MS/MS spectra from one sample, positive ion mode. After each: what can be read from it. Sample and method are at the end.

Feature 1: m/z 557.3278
56.050:2 70.065:46[C4H8N+] 81.033:3 84.044:5[C4H6NO+] 84.081:60[C5H10N+] 86.096:23[C5H12N+] 101.107:2 102.055:4 110.071:11[C5H8N3+] 111.074:2 112.050:2 116.070:2 129.102:100[C6H13N2O+] 136.062:2 187.107:17[C8H15N2O3+] 215.139:3 240.134:6[C11H18N3O3+] 243.133:3 258.144:2 315.202:8[C14H27N4O4+] 371.228:7[C17H31N4O5+] 557.328:18[C25H45N6O8+ (precursor)]
Ion C25H45N6O8+, likely [M+H]+ of C25H44N6O8; structure open. Likely class: Polypeptides. It comes off at 1.5 min.

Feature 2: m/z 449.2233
56.050:16[C3H6N+] 60.045:18[C2H6NO+] 70.065:53[C4H8N+] 72.081:35[C4H10N+] 74.060:26[C3H8NO+] 84.044:37[C4H6NO+] 84.081:28[C5H10N+] 86.096:100[C5H12N+] 102.055:19[C4H8NO2+] 104.053:8 110.071:36[C5H8N3+] 120.065:12[C4H10NO3+] 129.102:14[C6H13N2O+] 130.086:9[C6H12NO2+] 159.091:11[C10H11N2+] 171.076:8[C7H11N2O3+] 173.128:27[C8H17N2O2+] 201.123:17[C9H17N2O3+] 217.082:12[C8H13N2O5+] 231.097:20[C9H15N2O5+] 233.148:9[C10H21N2O4+] 330.164:9
Ion C18H33N4O9+, likely [M+H]+ of C18H32N4O9; structure open. It comes off at 1.6 min.

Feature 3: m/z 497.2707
70.065:40[C4H8N+] 72.081:25[C4H10N+] 81.033:4[C5H5O+] 83.060:5[C4H7N2+] 84.044:14[C4H6NO+] 84.081:17[C5H10N+] 86.096:23[C5H12N+] 95.060:5[C5H7N2+] 102.055:8[C4H8NO2+] 110.071:100[C5H8N3+] 120.081:20[C8H10N+] 127.086:4[C6H11N2O+] 129.102:9[C6H13N2O+] 136.076:10[C8H10NO+] 156.077:23[C6H10N3O2+] 187.108:5[C8H15N2O3+] 237.134:6[C11H17N4O2+] 249.098:4[C11H13N4O3+] 255.145:17[C11H19N4O3+] 269.158:8 380.192:6[C17H26N5O5+] 497.274:22[C22H37N6O7+ (precursor)]
Composition C22H37N6O7+; not identified further. This ion alone may not settle the call. It comes off at 1.7 min.

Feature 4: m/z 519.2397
60.045:65[C2H6NO+] 70.029:23[C3H4NO+] 70.065:44[C4H8N+] 72.081:33[C4H10N+] 74.060:15[C3H8NO+] 84.044:82[C4H6NO+] 84.081:40[C5H10N+] 86.096:89[C5H12N+] 87.055:100[C3H7N2O+] 102.055:39[C4H8NO2+] 110.071:18[C5H8N3+] 117.066:17[C4H9N2O2+] 127.050:12[C5H7N2O2+] 129.066:12[C5H9N2O2+] 129.102:15[C6H13N2O+] 130.050:18[C5H8NO3+] 145.061:23[C5H9N2O3+] 226.082:14[C9H12N3O4+] 243.134:18[C11H19N2O4+] 244.092:21[C9H14N3O5+] 371.119:13[C14H19N4O8+] 388.146:35[C14H22N5O8+]
Ion C20H35N6O10+, likely [M+H]+ of C20H34N6O10; structure open. It comes off at 1.7 min.

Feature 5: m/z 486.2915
56.050:4 70.065:85[C4H8N+] 72.081:9[C4H10N+] 84.044:13[C4H6NO+] 84.081:100[C5H10N+] 86.096:40[C5H12N+] 102.055:6[C4H8NO2+] 110.071:7[C5H8N3+] 112.087:4 116.070:13[C5H10NO2+] 129.102:100[C6H13N2O+] 152.056:4[C5H6N5O+] 187.108:3 215.139:7[C10H19N2O3+] 229.154:15[C11H21N2O3+] 240.134:9[C11H18N3O3+] 243.133:4 244.128:5[C10H18N3O4+] 244.165:11[C11H22N3O3+] 245.113:6[C10H17N2O5+] 371.232:6 486.299:33
Ion C22H40N5O7+, likely [M+H]+ of C22H39N5O7; structure open. Likely class: Polypeptides. It comes off at 1.8 min.

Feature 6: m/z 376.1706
56.050:10[C3H6N+] 70.029:9[C3H4NO+] 70.065:52[C4H8N+] 72.081:12[C4H10N+] 84.044:100[C4H6NO+] 84.081:9[C5H10N+] 85.028:9[C4H5O2+] 86.096:99[C5H12N+] 88.039:46[C3H6NO2+] 98.023:14[C4H4NO2+] 102.055:52[C4H8NO2+] 110.071:8[C5H8N3+] 132.102:51[C6H14NO2+] 136.039:11[C7H6NO2+] 139.050:12[C6H7N2O2+] 154.050:8[C7H8NO3+] 157.061:12[C6H9N2O3+] 181.060:43[C8H9N2O3+] 199.071:21[C8H11N2O4+] 217.082:83[C8H13N2O5+] 227.066:10[C9H11N2O5+] 245.076:80[C9H13N2O6+]
Ion C15H26N3O8+, likely [M+H]+ of C15H25N3O8; structure open. Likely class: Polypeptides. It comes off at 1.8 min.
Chance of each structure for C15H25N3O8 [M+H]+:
Asp-Glu-Leu, CC(C)CC(NC(=O)C(CCC(=O)O)NC(=O)C(N)CC(=O)O)C(=O)O, p=0.10
Asp-Glu-Ile, CCC(C)C(NC(=O)C(CCC(=O)O)NC(=O)C(N)CC(=O)O)C(=O)O, p=0.07
Glu-Asp-Ile, CCC(C)C(NC(=O)C(CC(=O)O)NC(=O)C(N)CCC(=O)O)C(=O)O, p=0.04
other, p=0.79

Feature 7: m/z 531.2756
70.065:32[C4H8N+] 72.081:31[C4H10N+] 83.060:15[C4H7N2+] 84.044:90[C4H6NO+] 84.081:46[C5H10N+] 86.096:100[C5H12N+] 90.055:14[C3H8NO2+] 101.071:59[C4H9N2O+] 102.055:9[C4H8NO2+] 129.102:22[C6H13N2O+] 157.133:26[C8H17N2O+] 185.128:17[C9H17N2O2+] 195.076:7[C9H11N2O3+] 201.087:9[C8H13N2O4+] 212.103:13[C9H14N3O3+] 241.082:9 258.108:13[C10H16N3O5+] 313.186:19 329.145:19[C13H21N4O6+] 330.129:7[C13H20N3O7+] 347.156:10[C13H23N4O7+] 442.228:9[C19H32N5O7+]
Composition C22H39N6O9+; not identified further. This ion alone may not settle the call. It comes off at 1.8 min.

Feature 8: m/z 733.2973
70.029:18[C3H4NO+] 70.065:29[C4H8N+] 72.081:16[C4H10N+] 84.044:100[C4H6NO+] 84.081:47[C5H10N+] 86.096:63[C5H12N+] 87.055:32[C3H7N2O+] 88.039:39[C3H6NO2+] 98.024:19[C4H4NO2+] 102.055:80[C4H8NO2+] 130.050:19[C5H8NO3+] 133.061:30[C4H9N2O3+] 143.045:22[C5H7N2O3+] 184.072:17[C7H10N3O3+] 185.056:19[C7H9N2O4+] 202.082:19 213.050:19[C8H9N2O5+] 217.081:17[C8H13N2O5+] 230.077:67 259.092:16[C10H15N2O6+] 359.119:31 488.162:58
Ion C28H45N8O15+, likely [M+H]+ of C28H44N8O15; structure open. Likely class: Polypeptides. It comes off at 1.8 min.

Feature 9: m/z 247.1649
56.050:6[C3H6N+] 60.045:2 69.070:10[C5H9+] 70.065:6[C4H8N+] 72.081:6[C4H10N+] 74.060:10[C3H8NO+] 84.044:2 84.081:3 86.096:100[C5H12N+] 88.039:5[C3H6NO2+] 102.055:2 110.071:2 116.070:12[C5H10NO2+] 120.081:2 132.102:5[C6H14NO2+] 134.081:37[C5H12NO3+] 141.102:2 144.065:2 201.123:4 212.091:2 229.154:4 247.165:5[C11H23N2O4+ (precursor)]
Ion C11H23N2O4+, likely [M+H]+ of C11H22N2O4; structure open. Likely class: Carboxylic acids and derivatives. It comes off at 2.0 min.

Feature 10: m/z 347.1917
60.045:10[C2H6NO+] 70.065:29[C4H8N+] 72.081:20[C4H10N+] 74.060:38[C3H8NO+] 84.044:16[C4H6NO+] 84.081:14[C5H10N+] 86.060:20[C4H8NO+] 86.096:100[C5H12N+] 96.044:11[C5H6NO+] 109.040:12[C5H5N2O+] 110.071:33[C5H8N3+] 113.071:22[C5H9N2O+] 131.081:22[C5H11N2O2+] 132.102:31[C6H14NO2+] 141.066:19[C6H9N2O2+] 143.118:28[C7H15N2O+] 159.076:21[C6H11N2O3+] 189.123:54[C8H17N2O3+] 198.087:15[C8H12N3O3+] 222.123:14[C11H16N3O2+] 268.129:9[C12H18N3O4+] 329.181:26[C14H25N4O5+]
Ion C14H27N4O6+, likely [M+H]+ of C14H26N4O6; structure open. Likely class: Polypeptides. It comes off at 2.0 min.
Chance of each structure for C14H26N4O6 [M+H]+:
CCC(C)C(NC(=O)CNC(=O)C(NC(=O)CN)C(C)O)C(=O)O (in silico), p=0.11
other, p=0.89

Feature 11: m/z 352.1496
56.050:5[C3H6N+] 60.045:6[C2H6NO+] 70.065:23[C4H8N+] 72.081:18[C4H10N+] 74.060:5[C3H8NO+] 84.044:28[C4H6NO+] 84.081:23[C5H10N+] 86.096:22[C5H12N+] 96.044:7[C5H6NO+] 102.055:18[C4H8NO2+] 110.071:9[C5H8N3+] 120.081:100[C8H10N+] 124.039:6[C6H6NO2+] 129.102:12[C6H13N2O+] 136.076:6[C8H10NO+] 141.066:21[C6H9N2O2+] 159.076:20[C6H11N2O3+] 166.086:28[C9H12NO2+] 187.071:18[C7H11N2O4+] 223.107:6[C11H15N2O3+] 235.107:9 274.092:8
Level 3: related to the [M+H]+ ion of Glu-Val-Phe, CC(C)C(NC(=O)C(N)CCC(=O)O)C(=O)NC(Cc1ccccc1)C(=O)O, with -C3H6 (-42.0470 Da). 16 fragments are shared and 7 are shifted. Ion C16H22N3O6+, neutral C16H21N3O6. Treat the relationship as a lead only. It comes off at 2.0 min.

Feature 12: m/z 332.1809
55.054:9[C4H7+] 70.065:15[C4H8N+] 72.081:95[C4H10N+] 84.044:37[C4H6NO+] 84.081:9[C5H10N+] 86.096:84[C5H12N+] 88.039:9[C3H6NO2+] 102.055:60[C4H8NO2+] 118.086:7[C5H12NO2+] 127.086:17[C6H11N2O+] 128.070:6[C6H10NO2+] 132.102:17[C6H14NO2+] 142.086:23[C7H12NO2+] 155.081:17[C7H11N2O2+] 173.092:51[C7H13N2O3+] 185.165:10[C10H21N2O+] 187.107:100[C8H15N2O3+] 197.128:6[C10H17N2O2+] 201.087:53[C8H13N2O4+] 213.160:7[C11H21N2O2+] 215.102:33[C9H15N2O4+] 243.134:13[C11H19N2O4+]
Ion C14H26N3O6+, likely [M+H]+ of C14H25N3O6; structure open. It comes off at 2.0 min.

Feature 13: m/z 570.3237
70.065:100[C4H8N+] 72.081:32[C4H10N+] 84.081:5[C5H10N+] 86.096:4[C5H12N+] 101.071:10[C4H9N2O+] 110.071:3 127.086:7[C6H11N2O+] 129.066:13[C5H9N2O2+] 129.102:4[C6H13N2O+] 141.065:4 155.081:7[C7H11N2O2+] 155.118:6[C8H15N2O+] 157.097:7[C7H13N2O2+] 169.133:4 183.113:9[C9H15N2O2+] 186.087:14[C7H12N3O3+] 215.139:67[C10H19N2O3+] 229.129:8[C9H17N4O3+] 257.124:14[C10H17N4O4+] 328.197:15 356.192:28[C15H26N5O5+] 570.324:8[C25H44N7O8+ (precursor)]
Ion C25H44N7O8+, likely [M+H]+ of C25H43N7O8; structure open. Likely class: Polypeptides. It comes off at 2.2 min.
Chance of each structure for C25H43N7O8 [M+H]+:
CC(N)C(=O)NCC(=O)NCC(=O)NC(C)C(=O)NC(C(=O)N1CCCC1C(=O)NC(C(=O)O)C(C)C)C(C)C (in silico), p=0.07
CC(NC(=O)CN)C(=O)NCC(=O)NC(C)C(=O)NC(C(=O)N1CCCC1C(=O)NC(C(=O)O)C(C)C)C(C)C (in silico), p=0.03
other, p=0.90

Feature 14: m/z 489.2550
69.070:3 70.065:22[C4H8N+] 72.081:10[C4H10N+] 84.044:16[C4H6NO+] 84.081:4[C5H10N+] 86.096:100[C5H12N+] 87.100:5 88.039:4 102.055:12[C4H8NO2+] 110.071:4 120.081:9[C8H10N+] 132.102:8[C6H14NO2+] 183.113:6[C9H15N2O2+] 197.128:5[C10H17N2O2+] 201.123:8[C9H17N2O3+] 215.139:8[C10H19N2O3+] 229.118:11[C10H17N2O4+] 243.134:20[C11H19N2O4+] 245.076:4 247.129:7[C10H19N2O5+] 261.144:6[C11H21N2O5+] 358.160:8[C15H24N3O7+]
Ion C21H37N4O9+, likely [M+H]+ of C21H36N4O9; structure open. Likely class: Polypeptides. It comes off at 2.2 min.

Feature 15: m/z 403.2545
69.070:4[C5H9+] 70.065:16[C4H8N+] 72.081:21[C4H10N+] 74.060:6[C3H8NO+] 84.044:3 84.081:4 86.096:100[C5H12N+] 110.071:3 120.081:3 129.102:6[C6H13N2O+] 131.081:4 132.102:4[C6H14NO2+] 143.118:10[C7H15N2O+] 159.077:3 171.113:3 187.144:5[C9H19N2O2+] 189.123:3 201.123:3 215.139:7[C10H19N2O3+] 233.149:4[C10H21N2O4+] 245.186:4 254.150:3
Ion C18H35N4O6+, likely [M+H]+ of C18H34N4O6; structure open. Likely class: Polypeptides. It comes off at 2.3 min.

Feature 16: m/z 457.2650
70.065:100[C4H8N+] 71.068:3 72.081:22[C4H10N+] 84.044:5[C4H6NO+] 84.081:5[C5H10N+] 86.096:50[C5H12N+] 87.100:3 102.055:4 110.071:6[C5H8N3+] 116.070:12[C5H10NO2+] 120.081:3 129.102:3 169.133:3 201.123:6[C9H17N2O3+] 215.139:7[C10H19N2O3+] 229.120:9 229.154:48[C11H21N2O3+] 230.158:4 243.133:6[C11H19N2O4+] 281.005:3 342.198:3 457.266:3[C21H37N4O7+ (precursor)]
Ion C21H37N4O7+, likely [M+H]+ of C21H36N4O7; structure open. It comes off at 2.3 min.

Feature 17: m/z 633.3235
56.050:7[C3H6N+] 70.065:100[C4H8N+] 72.081:17[C4H10N+] 84.044:49[C4H6NO+] 84.081:10[C5H10N+] 86.096:46[C5H12N+] 101.071:31[C4H9N2O+] 102.055:7[C4H8NO2+] 110.071:7[C5H8N3+] 120.081:41[C8H10N+] 129.102:7[C6H13N2O+] 130.065:4 132.102:5[C6H14NO2+] 136.076:5[C8H10NO+] 159.091:5[C10H11N2+] 186.091:5[C12H12NO+] 229.154:25[C11H21N2O3+] 231.113:11[C13H15N2O2+] 249.123:6[C13H17N2O3+] 259.108:6[C14H15N2O3+] 387.166:6[C19H23N4O5+] 405.175:5[C19H25N4O6+]
Ion C30H45N6O9+, likely [M+H]+ of C30H44N6O9; structure open. Likely class: Polypeptides. It comes off at 2.3 min.

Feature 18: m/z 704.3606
56.050:5[C3H6N+] 70.065:95[C4H8N+] 72.081:15[C4H10N+] 84.044:33[C4H6NO+] 84.081:9[C5H10N+] 86.096:78[C5H12N+] 87.100:9 101.071:10[C4H9N2O+] 102.055:21[C4H8NO2+] 110.071:6[C5H8N3+] 120.081:100[C8H10N+] 129.102:5[C6H13N2O+] 155.081:8[C7H11N2O2+] 165.102:11[C9H13N2O+] 173.092:16[C7H13N2O3+] 201.087:18[C8H13N2O4+] 201.123:6[C9H17N2O3+] 229.154:25[C11H21N2O3+] 276.134:26[C14H18N3O3+] 348.155:7[C17H22N3O5+] 365.181:7 476.213:9[C22H30N5O7+]
Ion C33H50N7O10+, likely [M+H]+ of C33H49N7O10; structure open. Likely class: Polypeptides. It comes off at 2.3 min.

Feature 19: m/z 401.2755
55.055:4 69.070:4 70.065:21[C4H8N+] 72.081:52[C4H10N+] 84.044:3 84.081:4[C5H10N+] 86.096:100[C5H12N+] 110.071:3 116.070:3 120.081:5[C8H10N+] 129.102:9[C6H13N2O+] 132.102:4 143.118:15[C7H15N2O+] 157.097:3 171.113:6[C8H15N2O2+] 185.165:14[C10H21N2O+] 189.123:4 213.159:11[C11H21N2O2+] 225.159:3 231.170:9[C11H23N2O3+] 245.186:7[C12H25N2O3+] 270.181:8[C13H24N3O3+]
Ion C19H37N4O5+, likely [M+H]+ of C19H36N4O5; structure open. Likely class: Polypeptides. It comes off at 2.3 min.

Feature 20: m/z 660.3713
70.065:100[C4H8N+] 72.081:16[C4H10N+] 84.044:11[C4H6NO+] 84.081:5[C5H10N+] 86.096:81[C5H12N+] 101.071:3 110.071:4[C5H8N3+] 120.081:16[C8H10N+] 129.102:3 131.118:16[C6H15N2O+] 169.133:27[C9H17N2O+] 175.107:4 197.128:14[C10H17N2O2+] 208.096:5[C11H14NO3+] 217.133:5[C13H17N2O+] 225.123:6[C11H17N2O3+] 242.149:21[C11H20N3O3+] 245.129:4[C14H17N2O2+] 272.160:46[C12H22N3O4+] 344.196:3 389.217:10 419.228:23[C21H31N4O5+]
Ion C32H50N7O8+, likely [M+H]+ of C32H49N7O8; structure open. Likely class: Polypeptides. It comes off at 2.4 min.
Chance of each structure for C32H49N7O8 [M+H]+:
CC(C)CC(N)C(=O)NC(CCC(N)=O)C(=O)NC(Cc1ccccc1)C(=O)N1CCCC1C(=O)NC(C(=O)NCC(=O)O)C(C)C (in silico), p=0.15
other, p=0.85

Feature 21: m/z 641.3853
70.065:100[C4H8N+] 72.081:9[C4H10N+] 84.044:9[C4H6NO+] 84.081:5[C5H10N+] 86.096:43[C5H12N+] 102.055:7[C4H8NO2+] 110.071:4[C5H8N3+] 120.081:6[C8H10N+] 127.086:7[C6H11N2O+] 129.102:3 132.102:3 155.081:13[C7H11N2O2+] 159.076:2 171.112:2 187.071:3 197.128:3 215.139:2 229.154:7[C11H21N2O3+] 243.133:5[C11H19N2O4+] 284.123:7[C12H18N3O5+] 300.154:2 415.218:36[C18H31N4O7+]
Ion C30H53N6O9+, likely [M+H]+ of C30H52N6O9; structure open. It comes off at 2.4 min.

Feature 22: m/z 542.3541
56.050:3 69.070:3 70.065:100[C4H8N+] 71.068:2 72.081:14[C4H10N+] 74.060:3 84.044:7[C4H6NO+] 84.081:10[C5H10N+] 86.096:59[C5H12N+] 101.071:3 110.071:8[C5H8N3+] 116.070:3 120.081:9[C8H10N+] 129.102:6[C6H13N2O+] 183.149:5[C10H19N2O+] 187.144:5[C9H19N2O2+] 197.128:5[C10H17N2O2+] 211.144:2 215.139:33[C10H19N2O3+] 229.154:13[C11H21N2O3+] 328.222:4 358.197:3
Ion C26H48N5O7+, likely [M+H]+ of C26H47N5O7; structure open. Likely class: Polypeptides. It comes off at 2.4 min.

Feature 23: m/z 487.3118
69.070:4 70.065:19[C4H8N+] 72.081:9[C4H10N+] 84.044:11[C4H6NO+] 84.081:5[C5H10N+] 86.096:100[C5H12N+] 87.100:3 102.055:6[C4H8NO2+] 110.071:2 120.081:3 129.066:2 129.102:3 132.102:5[C6H14NO2+] 136.075:2 197.128:5[C10H17N2O2+] 199.180:7[C11H23N2O+] 215.139:10[C10H19N2O3+] 227.175:5[C12H23N2O2+] 243.133:23[C11H19N2O4+] 245.186:11[C12H25N2O3+] 261.144:3 356.217:5[C17H30N3O5+]
Ion C23H43N4O7+, likely [M+H]+ of C23H42N4O7; structure open. It comes off at 2.4 min.

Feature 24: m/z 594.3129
70.065:25[C4H8N+] 72.081:30[C4H10N+] 84.044:10[C4H6NO+] 84.081:5[C5H10N+] 86.096:29[C5H12N+] 87.055:3 102.055:6[C4H8NO2+] 110.071:6[C5H8N3+] 120.081:100[C8H10N+] 132.102:6[C6H14NO2+] 136.076:3 187.107:4 197.128:6[C10H17N2O2+] 207.112:12[C11H15N2O2+] 235.107:3 243.133:11[C11H19N2O4+] 249.123:6[C13H17N2O3+] 277.118:13[C14H17N2O4+] 316.165:8[C17H22N3O3+] 364.149:3 408.212:4[C20H30N3O6+] 463.218:5[C22H31N4O7+]
Ion C28H44N5O9+, likely [M+H]+ of C28H43N5O9; structure open. Likely class: Carboxylic acids and derivatives. It comes off at 2.4 min.

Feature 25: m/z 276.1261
58.995:9[C2H3S+] 67.054:46[C5H7+] 70.065:18[C4H8N+] 74.006:23[C2H4NS+] 76.021:13[C2H6NS+] 81.070:9[C6H9+] 84.081:9[C5H10N+] 86.096:15[C5H12N+] 88.039:15[C3H6NO2+] 93.070:21[C7H9+] 95.085:92[C7H11+] 109.101:100[C8H13+] 119.085:12[C9H11+] 120.011:37[C3H6NO2S+] 120.081:12[C8H10N+] 122.027:67[C3H8NO2S+] 137.096:31[C9H13O+] 155.106:51[C9H15O2+] 230.120:11[C11H20NO2S+] 258.116:14[C12H20NO3S+] 259.099:11[C12H19O4S+] 276.126:83[C12H22NO4S+ (precursor)]
Ion formula probably C12H22NO4S+. Likely class: Carboxylic acids and derivatives. It comes off at 2.4 min.

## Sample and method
Source: Mus musculus
Mass spectrometer: Q Exactive
Study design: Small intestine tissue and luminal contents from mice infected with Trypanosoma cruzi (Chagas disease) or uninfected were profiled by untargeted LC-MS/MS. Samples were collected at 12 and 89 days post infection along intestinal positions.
Sample: health: Chagas disease; setting: duodenum; distance from anus: 50 cm; time: 12 days post infection; treatment: Trypanosoma cruzi infection; method: C8 reverse phase, positive mode, Q Exactive ddMS2; material: small intestine tissue
Dataset: Mice GIMap Small-Intestine Positive
